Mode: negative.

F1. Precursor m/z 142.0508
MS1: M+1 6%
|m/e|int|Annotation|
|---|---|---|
|58.0299|19|C2H4NO- loss of C4H4O2|
|98.0611|10|C5H8NO- loss of CO2|
|100.0405|100|C4H6NO2- loss of C2H2O|
|142.0509|11|precursor|
Best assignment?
C6H8NO3-; most likely C6H9NO3 as [M-H]-. No structure assigned. Class: Carboxylic acids and derivatives. Elutes at 1.1 min. CE 60.
Chance of each structure for C6H9NO3 [M-H]-: 1-acetylazetidine-2-carboxylic acid, CC(=O)N1CCC1C(=O)O, p=18% | 1-acetamidocyclopropane-1-carboxylic acid, CC(=O)NC1(C(=O)O)CC1, p=6% | 2-acetamidobut-2-enoic acid, CC=C(NC(C)=O)C(=O)O, p=4% | none of these, p=72%

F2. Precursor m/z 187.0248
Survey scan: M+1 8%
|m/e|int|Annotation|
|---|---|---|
|67.0192|3||
|71.0502|3||
|81.0347|15|C5H5O- loss of C2H2O5|
|99.0452|52|C5H7O2- loss of C2O4|
|115.0402|10|C5H7O3- loss of C2O3|
|125.0245|100|C6H5O3- loss of CH2O3|
|143.0352|11|C6H7O4- loss of CO2|
|187.0252|16|precursor|
Annotation?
Composition C7H7O6-; not identified further. Elutes at 1.1 min. CE 60.

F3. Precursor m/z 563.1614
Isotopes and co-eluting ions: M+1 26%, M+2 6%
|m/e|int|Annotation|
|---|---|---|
|87.0088|88|C3H3O3-|
|105.0341|13|C7H5O-|
|111.0091|15|C5H3O3-|
|121.0292|21|C7H5O2-|
|123.0087|22||
|138.0325|17|C7H6O3-•|
|149.0247|47|C8H5O3-|
|151.0402|33|C8H7O3-|
|153.0559|18|C8H9O3-|
|161.0245|46|C9H5O3-|
|164.0481|36|C9H8O3-•|
|179.0354|63|C9H7O4-|
|179.0716|40|C10H11O3-|
|194.0585|46|C10H10O4-•|
|209.0820|63|C11H13O4-|
|265.0715|100|C13H13O6-|
|427.1249|54|C19H23O11- loss of C4H8O5|
|563.1605|17|precursor|
Best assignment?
Ion formula probably C23H31O16-. Elutes at 1.3 min. CE 60.

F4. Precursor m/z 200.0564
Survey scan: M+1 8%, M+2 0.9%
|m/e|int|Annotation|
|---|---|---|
|70.0299|12|C3H4NO- loss of C5H6O4|
|72.0454|7|C3H6NO- loss of C5H4O4|
|72.9930|8|C2HO3- loss of C6H9NO2|
|84.0454|10|C4H6NO- loss of C4H4O4|
|95.0500|13|C6H7O- loss of C2H3NO4|
|97.0170|10|C4H3NO2-•|
|98.0248|42|C4H4NO2- loss of C4H6O3|
|110.0248|39|C5H4NO2- loss of C3H6O3|
|112.0407|27|C5H6NO2- loss of C3H4O3|
|112.0768|7|C6H10NO- loss of C2O4|
|123.0328|8|C6H5NO2-•|
|124.0405|9|C6H6NO2- loss of C2H4O3|
|136.0404|19|C7H6NO2- loss of CH2O2 + H2O|
|138.0562|19|C7H8NO2- loss of CH2O3|
|154.0512|34|C7H8NO3- loss of CH2O2|
|156.0668|25|C7H10NO3- loss of CO2|
|182.0463|29|C8H8NO4- loss of H2O|
|200.0567|100|precursor|
What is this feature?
Composition C8H10NO5-; not identified further. Elutes at 1.3 min. CE 60.

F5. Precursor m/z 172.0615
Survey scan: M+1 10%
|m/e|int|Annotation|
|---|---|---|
|58.0297|3||
|68.0504|3||
|72.0456|26|C3H6NO- loss of C4H4O3|
|82.0299|5|C4H4NO- loss of C3H6O3|
|84.0455|10|C4H6NO- loss of C3H4O3|
|100.0405|26|C4H6NO2- loss of C3H4O2|
|112.0406|3||
|128.0353|15|C5H6NO3- loss of C2H4O|
|130.0511|100|C5H8NO3- loss of C2H2O|
|172.0620|16|precursor|
Annotation?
C7H10NO4-; most likely C7H11NO4 as [M-H]-. No structure assigned. Elutes at 0.9 min. CE 60.
Chance of each structure for C7H11NO4 [M-H]-: Oxaceprol, CC(=O)N1CC(O)CC1C(=O)O, p=34% | none of these, p=66%

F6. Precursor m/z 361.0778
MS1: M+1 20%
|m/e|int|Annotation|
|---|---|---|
|59.0139|33|C2H3O2-|
|69.0346|6|C4H5O-|
|71.0138|17|C3H3O2-|
|73.0297|29|C3H5O2-|
|97.0295|6|C5H5O2-|
|99.0091|6|C4H3O3-|
|101.0246|12|C4H5O3-|
|107.0140|44||
|116.9286|16||
|117.0194|22|C4H5O4-|
|119.0351|6|C4H7O4-|
|123.0090|8||
|124.0168|26|C6H4O3-•|
|125.0245|100|C6H5O3-|
|169.0145|96|C7H5O5- loss of C7H12O6|
|241.0370|18||
|271.0459|14|C11H11O8- loss of C3H6O3|
|361.0787|9|precursor|
Best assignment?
C14H17O11-; most likely C14H18O11 as [M-H]-. No structure assigned. Elutes at 1.1 min. CE 60.
Chance of each structure for C14H18O11 [M-H]-: 7-O-galloyl-sedoheptulose, O=C(OCC(O)C(O)C(O)C(O)C(=O)CO)c1cc(O)c(O)c(O)c1, p=23% | O=C(OCC1OC(O)(CO)C(O)C(O)C1O)c1cc(O)c(O)c(O)c1, p=11% | none of these, p=66%

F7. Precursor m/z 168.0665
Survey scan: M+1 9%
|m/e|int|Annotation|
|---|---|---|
|76.0997|3||
|86.8863|3||
|92.0507|8|C6H6N- loss of C2H4O3|
|107.0377|28|C6H5NO-•|
|108.0456|76|C6H6NO- loss of C2H4O2|
|110.0609|8|C6H8NO- loss of C2H2O2|
|120.0456|7|C7H6NO- loss of CH4O2|
|121.0534|39|C7H7NO-•|
|122.0613|95|C7H8NO- loss of CH2O2|
|135.0323|8||
|138.0563|33|C7H8NO2- loss of CH2O|
|148.0401|3||
|150.0562|100|C8H8NO2- loss of H2O|
|166.0514|23||
|168.0670|27|precursor|
What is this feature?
Level 2: pyridoxine | C8H11NO3 | [M-H]- | Cc1ncc(CO)c(CO)c1O. Elutes at 0.9 min. CE 60.

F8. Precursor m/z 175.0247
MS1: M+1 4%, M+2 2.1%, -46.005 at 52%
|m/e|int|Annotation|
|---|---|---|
|55.0593|3||
|58.9815|4||
|59.0138|5|C2H3O2- loss of C4H4O4|
|69.0346|88|C4H5O- loss of C2H2O5|
|71.0138|14|C3H3O2- loss of C3H4O4|
|73.0295|18||
|78.9591|39||
|85.0298|6|C4H5O2- loss of C2H2O4|
|87.0452|69|C4H7O2- loss of C2O4|
|90.9715|9||
|113.0243|23|C5H5O3- loss of CH2O3|
|117.0196|14||
|118.9663|51||
|131.0352|15|C5H7O4- loss of CO2|
|146.9612|39||
|157.0143|100|C6H5O5- loss of H2O|
|165.8738|4||
|175.0254|12|precursor|
Identity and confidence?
Tentative: Tricarballylic acid (C6H8O6, [M-H]-), O=C(O)CC(CC(=O)O)C(=O)O, or a close isomer. Elutes at 1.1 min. CE 60.

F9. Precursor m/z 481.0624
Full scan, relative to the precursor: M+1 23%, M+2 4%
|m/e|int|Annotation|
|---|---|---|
|117.0347|9|C8H5O-|
|133.0297|6|C8H5O2-|
|145.0296|15|C9H5O2-|
|147.0453|6|C9H7O2-|
|157.0294|5||
|163.0403|8|C9H7O3-|
|173.0245|11||
|175.0402|6|C10H7O3-|
|185.0245|7||
|191.0352|5|C10H7O4-|
|201.0196|12||
|203.0353|9|C11H7O4-|
|229.0145|23||
|257.0095|13||
|258.0175|7||
|275.0202|55|C13H7O7-|
|300.9992|100||
|481.0628|15|precursor|
Which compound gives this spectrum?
C20H17O14-; most likely C20H18O14 as [M-H]-. No structure assigned. Elutes at 1.0 min. CE 60.

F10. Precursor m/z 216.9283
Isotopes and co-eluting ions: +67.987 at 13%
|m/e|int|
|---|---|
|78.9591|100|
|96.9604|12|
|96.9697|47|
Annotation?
No confident match or formula. Elutes at 1.1 min. CE 60.

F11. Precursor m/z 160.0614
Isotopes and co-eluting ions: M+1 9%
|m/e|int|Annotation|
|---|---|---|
|51.0654|2||
|57.0346|8|C3H5O- loss of C3H5NO3|
|58.0298|5|C2H4NO- loss of C4H6O3|
|74.0247|7|C2H4NO2- loss of C4H6O2|
|84.0454|12|C4H6NO- loss of C2H4O3|
|88.0405|100|C3H6NO2- loss of C3H4O2|
|98.0611|6|C5H8NO- loss of CH2O3|
|116.9285|7||
|118.0514|7|C4H8NO3- loss of C2H2O|
|120.0103|3||
|130.0508|16|C5H8NO3- loss of CH2O|
|142.8912|4||
|160.0612|15|precursor|
Which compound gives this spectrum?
C6H10NO4-; most likely C6H11NO4 as [M-H]-. No structure assigned. Elutes at 0.9 min. CE 60.
Chance of each structure for C6H11NO4 [M-H]-: 2-acetamido-3-hydroxy-2-methylpropanoic acid, CC(=O)NC(C)(CO)C(=O)O, p=25% | 2-[acetyl(methyl)amino]-3-hydroxypropanoic acid, CC(=O)N(C)C(CO)C(=O)O, p=5% | none of these, p=70%

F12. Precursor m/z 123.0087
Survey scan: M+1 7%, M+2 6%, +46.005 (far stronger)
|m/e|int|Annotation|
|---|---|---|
|67.0190|7|C4H3O- loss of C2O2|
|68.9982|4|C3HO2- loss of C3H2O|
|76.9702|5||
|84.8659|3||
|95.0139|100|C5H3O2- loss of CO|
|123.0088|50|precursor|
Best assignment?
C6H3O3-; most likely C6H4O3 as [M-H]-. No structure assigned. Elutes at 1.2 min. CE 60.
Chance of each structure for C6H4O3 [M-H]-: O=C1C=CC(O)=CC1=O (in silico), p=11% | cyclohex-4-ene-1,2,3-trione, O=C1C=CCC(=O)C1=O, p=3% | none of these, p=86%

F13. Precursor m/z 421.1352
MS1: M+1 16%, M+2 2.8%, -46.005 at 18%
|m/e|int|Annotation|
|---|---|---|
|59.0139|6|C2H3O2-|
|71.0139|5|C3H3O2-|
|75.9200|4||
|85.0292|4|C4H5O2-|
|85.0606|4||
|87.0090|6|C3H3O3-|
|93.0348|4||
|121.0295|29|C7H5O2-|
|123.0460|4|C7H7O2-|
|145.0291|7|C9H5O2-|
|149.0246|99|C8H5O3-|
|150.0324|82|C8H6O3-•|
|161.0252|7|C9H5O3-|
|162.0322|8||
|164.0480|18|C9H8O3-•|
|165.0558|100|C9H9O3-|
|195.0662|26|C10H11O4-|
|206.0583|5||
Identity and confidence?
Composition C17H25O12-; not identified further. Elutes at 1.6 min. CE 60.

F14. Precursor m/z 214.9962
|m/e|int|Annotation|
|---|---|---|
|55.9199|2||
|73.0296|85|C3H5O2- loss of CH3O6P|
|78.9591|61|O3P- loss of C4H8O5|
|87.0131|2||
|96.9697|22|H2O4P- loss of C4H6O4|
|99.0090|10|C4H3O3- loss of H5O5P|
|114.9342|4||
|116.0140|2||
|117.0194|100|C4H5O4- loss of H3PO4|
|144.0092|75||
|171.0204|9||
What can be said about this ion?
Composition C4H8O8P-; not identified further. Elutes at 1.0 min. CE 60.

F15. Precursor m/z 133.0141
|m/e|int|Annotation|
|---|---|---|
|59.0140|3|C2H3O2- loss of C2H2O3|
|71.0139|100|C3H3O2- loss of CH2O3|
|72.9931|6|C2HO3- loss of C2H4O2|
|78.9592|5||
|87.0088|15|C3H3O3- loss of CH2O2|
|87.0451|9||
|89.0245|31|C3H5O3- loss of CO2|
|96.9695|4||
|99.9260|3||
|100.9337|7||
|115.0037|24|C4H3O4- loss of H2O|
|115.9208|13||
|133.0145|9|precursor|
What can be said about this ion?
Formula C4H6O5, ion [M-H]-. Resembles Malic acid (O=C(O)CC(O)C(=O)O) but not peak for peak; possibly an isomer. Elutes at 1.3 min. CE 60.

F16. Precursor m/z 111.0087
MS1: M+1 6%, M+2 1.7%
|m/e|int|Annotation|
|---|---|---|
|50.9780|2||
|67.0190|75|C4H3O- loss of CO2|
|78.9592|24||
|79.9573|14||
|81.9402|2||
|83.0139|7|C4H3O2- loss of CO|
|95.9522|3||
|111.0089|100|precursor|
What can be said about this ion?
C5H3O3-; most likely C5H4O3 as [M-H]-. No structure assigned. Elutes at 0.9 min. CE 60.
Chance of each structure for C5H4O3 [M-H]-: O=C1C=CC(=CO)O1 (in silico), p=14% | 3-hydroxy-2H-pyran-2-one, O=c1occcc1O, p=8% | Citraconic anhydride, CC1=CC(=O)OC1=O, p=5% | none of these, p=73%

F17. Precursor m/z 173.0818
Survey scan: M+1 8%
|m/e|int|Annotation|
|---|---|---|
|57.0346|31|C3H5O- loss of C5H8O3|
|59.0137|9|C2H3O2- loss of C6H10O2|
|67.0190|9|C4H3O- loss of C4H10O3|
|81.0345|11|C5H5O- loss of C3H8O3|
|83.0503|6|C5H7O- loss of C3H6O3|
|84.0216|14||
|85.0296|25|C4H5O2- loss of C4H8O2|
|93.0346|27|C6H5O- loss of C2H8O3|
|101.0247|11|C4H5O3- loss of C4H8O|
|109.0660|10|C7H9O- loss of CH2O2 + H2O|
|110.0375|9|C6H6O2-•|
|111.0088|18|C5H3O3- loss of C3H10O|
|111.0454|19|C6H7O2- loss of C2H6O2|
|125.0607|35|C7H9O2- loss of CH4O2|
|127.0767|50|C7H11O2- loss of CH2O2|
|146.8614|6||
|154.9476|11||
|173.0820|100|precursor|
Which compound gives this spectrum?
Composition C8H13O4-; not identified further. Elutes at 1.0 min. CE 60.

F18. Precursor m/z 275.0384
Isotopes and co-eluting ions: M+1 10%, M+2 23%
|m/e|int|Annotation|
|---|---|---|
|68.9958|100|CH2NaO2-|
|78.9591|3||
|96.9697|2||
|112.9856|39|C2H2NaO4- loss of C6H10O5|
Best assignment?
Composition C8H12NaO9-; not identified further. This ion alone may not settle the call. Elutes at 0.9 min. CE 60.

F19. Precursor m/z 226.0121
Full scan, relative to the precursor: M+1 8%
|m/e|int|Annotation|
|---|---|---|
|78.9591|100|O3P- loss of C5H9NO4|
|96.9697|63|H2O4P- loss of C5H7NO3|
|128.0354|6|C5H6NO3- loss of H3PO4|
Identity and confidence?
C5H9NO7P-; most likely C5H10NO7P as [M-H]-. No structure assigned. Elutes at 0.9 min. CE 60.
Chance of each structure for C5H10NO7P [M-H]-: gamma-Glutamyl phosphate, NC(CCC(=O)OP(=O)(O)O)C(=O)O, p=29% | none of these, p=71%

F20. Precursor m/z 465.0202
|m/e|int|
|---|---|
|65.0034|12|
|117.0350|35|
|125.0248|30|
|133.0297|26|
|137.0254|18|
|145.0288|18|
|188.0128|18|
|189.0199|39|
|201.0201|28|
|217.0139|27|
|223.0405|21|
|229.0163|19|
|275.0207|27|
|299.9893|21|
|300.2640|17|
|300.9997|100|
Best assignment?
Unassigned. Elutes at 1.6 min. CE 60.

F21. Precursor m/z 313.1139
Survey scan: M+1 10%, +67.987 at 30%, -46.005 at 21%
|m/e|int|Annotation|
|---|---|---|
|59.0139|100|C2H3O2-|
|65.0059|15||
|68.9353|14||
|71.0138|65|C3H3O2-|
|73.0294|22|C3H5O2-|
|78.9591|41||
|85.0295|17|C4H5O2-|
|89.0246|36|C3H5O3-|
|101.0246|54|C4H5O3-|
|113.0244|26|C5H5O3-|
|135.0661|31|C5H11O4- loss of C6H10O6|
|161.0459|28|C6H9O5- loss of C5H12O5|
|232.8854|19||
|267.1091|41|C10H19O8- loss of CH2O2|
Which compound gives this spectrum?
Composition C11H21O10-; not identified further. Elutes at 0.9 min. CE 60.

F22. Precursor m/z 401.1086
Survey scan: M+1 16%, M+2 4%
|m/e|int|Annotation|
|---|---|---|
|71.0138|8|C3H3O2-|
|87.0088|50|C3H3O3-|
|121.0300|11|C7H5O2-|
|149.0246|29|C8H5O3-|
|150.0326|9||
|151.0038|14||
|161.0245|17|C9H5O3-|
|163.0400|8|C9H7O3-|
|164.0479|22|C9H8O3-•|
|165.0559|13|C9H9O3-|
|177.0196|9|C9H5O4-|
|179.0353|30|C9H7O4-|
|179.0719|21|C10H11O3-|
|181.0508|9|C9H9O4-|
|193.0504|8|C10H9O4-|
|194.0587|13|C10H10O4-•|
|209.0821|18|C11H13O4- loss of C6H8O7|
|265.0721|100|C13H13O6- loss of C4H8O5|
Identity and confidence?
Ion formula probably C17H21O11-. Elutes at 1.6 min. CE 60.
Chance of each structure for C16H20O9 [M+HCOO]-: COc1cc(C2CC(=O)OC23OCC(O)C(O)C3O)cc(OC)c1O (in silico), p=9% | COc1cc(C=CC(=O)C(=O)C(O)C(O)C(O)CO)cc(OC)c1O (in silico), p=6% | none of these, p=85%

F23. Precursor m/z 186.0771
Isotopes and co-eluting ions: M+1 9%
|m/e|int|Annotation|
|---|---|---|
|78.9592|6||
|84.0455|32|C4H6NO- loss of C4H6O3|
|128.0649|5||
|140.0723|6|C7H10NO2- loss of CH2O2|
|142.0878|9|C7H12NO2- loss of CO2|
|186.0775|100|precursor|
What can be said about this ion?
Composition C8H12NO4-; not identified further. Elutes at 1.5 min. CE 60.

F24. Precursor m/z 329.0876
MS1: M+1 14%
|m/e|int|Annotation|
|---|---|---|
|55.0188|4||
|56.9043|3||
|59.0139|100|C2H3O2-|
|71.0139|36|C3H3O2-|
|83.0136|7|C4H3O2-|
|85.0295|8|C4H5O2-|
|89.0246|26|C3H5O3-|
|95.0506|6|C6H7O-|
|101.0245|22|C4H5O3-|
|113.0245|11|C5H5O3-|
|119.0352|10|C4H7O4-|
|122.0377|12|C7H6O2-•|
|123.0451|22|C7H7O2-|
|123.8619|4||
|248.3017|4||
Best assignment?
C14H17O9-; most likely C14H18O9 as [M-H]-. No structure assigned. Elutes at 1.3 min. CE 60.

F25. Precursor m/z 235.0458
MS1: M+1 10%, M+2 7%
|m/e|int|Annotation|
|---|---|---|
|59.0139|100|C2H3O2- loss of C6H8O6|
|64.0280|3||
|65.9583|2||
|71.0138|8|C3H3O2- loss of C5H8O6|
|73.0295|8|C3H5O2- loss of C5H6O6|
|78.9589|3||
|87.9251|3||
|89.0245|13|C3H5O3- loss of C5H6O5|
|102.9486|4||
|149.0454|13|C5H9O5- loss of C3H2O3|
|169.0184|3||
What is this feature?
C8H11O8-; most likely C8H12O8 as [M-H]-. No structure assigned. Elutes at 1.6 min. CE 60.

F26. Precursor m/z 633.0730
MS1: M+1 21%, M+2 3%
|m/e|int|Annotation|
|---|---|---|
|123.0094|7||
|125.0246|19|C6H5O3-|
|145.0293|11|C9H5O2-|
|159.0456|6|C10H7O2-|
|163.0400|8|C9H7O3-|
|169.0146|10|C7H5O5-|
|173.0240|8||
|175.0406|10|C10H7O3-|
|201.0203|12||
|203.0356|10|C11H7O4-|
|209.0893|6||
|229.0146|20||
|231.0316|7||
|249.0404|52|C12H9O6-|
|257.0104|10||
|275.0200|53|C13H7O7-|
|300.9994|100||
|318.7227|6||
Identity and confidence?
C27H21O18-; most likely C27H22O18 as [M-H]-. No structure assigned. Elutes at 1.7 min. CE 60.

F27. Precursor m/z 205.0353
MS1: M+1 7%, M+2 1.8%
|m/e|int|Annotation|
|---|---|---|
|59.0139|32|C2H3O2- loss of C5H6O5|
|62.9642|4||
|67.0189|8|C4H3O- loss of C3H6O6|
|71.0504|24|C4H7O- loss of C3H2O6|
|72.9932|19|C2HO3- loss of C5H8O4|
|73.0296|5|C3H5O2- loss of C4H4O5|
|78.9591|43||
|81.0347|14|C5H5O- loss of C2H4O6|
|85.0294|4||
|87.0088|35|C3H3O3- loss of C4H6O4|
|99.0452|17|C5H7O2- loss of C2H2O5|
|101.0245|18|C4H5O3- loss of C3H4O4|
|111.0090|30|C5H3O3- loss of C2H6O4|
|125.0245|100|C6H5O3- loss of CH4O4|
|160.9126|27||
|173.0092|4|C6H5O6- loss of CH4O|
|176.9078|43||
|205.0352|8|precursor|
What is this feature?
C7H9O7-; most likely C7H10O7 as [M-H]-. No structure assigned. Elutes at 1.5 min. CE 60.
Chance of each structure for C7H10O7 [M-H]-: 2-methylcitrate, CC(C(=O)O)C(O)(CC(=O)O)C(=O)O, p=8% | Homocitric acid, O=C(O)CCC(O)(CC(=O)O)C(=O)O, p=8% | 2-methylisocitrate, CC(O)(C(=O)O)C(CC(=O)O)C(=O)O, p=6% | 3-(carboxymethyl)-3-hydroxypentanedioic acid, O=C(O)CC(O)(CC(=O)O)CC(=O)O, p=3% | none of these, p=75%

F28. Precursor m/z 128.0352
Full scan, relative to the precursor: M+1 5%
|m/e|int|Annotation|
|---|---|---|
|52.9019|1||
|82.0299|3|C4H4NO- loss of CH2O2|
|84.0457|1|C4H6NO- loss of CO2|
|128.0355|100|precursor|
What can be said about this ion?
Composition C5H6NO3-; not identified further. Elutes at 1.0 min. CE 60.

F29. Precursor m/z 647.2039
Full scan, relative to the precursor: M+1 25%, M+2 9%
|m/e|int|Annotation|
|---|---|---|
|59.0139|100|C2H3O2-|
|71.0139|90|C3H3O2-|
|73.0295|16|C3H5O2-|
|83.0139|15|C4H3O2-|
|85.0296|61|C4H5O2-|
|87.0088|33|C3H3O3-|
|89.0244|28|C3H5O3-|
|95.0140|15|C5H3O2-|
|101.0245|14|C4H5O3-|
|113.0246|80|C5H5O3-|
|131.0348|11|C5H7O4-|
|151.0613|48|C5H11O5-|
|173.0458|10|C7H9O5-|
|265.0945|13||
|397.1347|13|C15H25O12-|
|415.1469|18|C15H27O13-|
|605.1965|20||
|647.2057|42|precursor|
Identity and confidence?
C24H39O20-; most likely C24H40O20 as [M-H]-. No structure assigned. Elutes at 1.4 min. CE 60.

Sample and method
Species: Quercus ilex
Acquired on: Thermo Q Exactive Orbitrap
Study design: Holm oak seedlings from two populations were either kept well watered and uninoculated or exposed to combined stress (Phytophthora cinnamomi inoculation plus withheld water). Leaf metabolomes were compared on day 12 to find pathways tied to pathogen and drought response.
Material: leaf
Treatment: combined stress (P. cinnamomi inoculation plus drought)
Method: negative mode
Time: day 12
Run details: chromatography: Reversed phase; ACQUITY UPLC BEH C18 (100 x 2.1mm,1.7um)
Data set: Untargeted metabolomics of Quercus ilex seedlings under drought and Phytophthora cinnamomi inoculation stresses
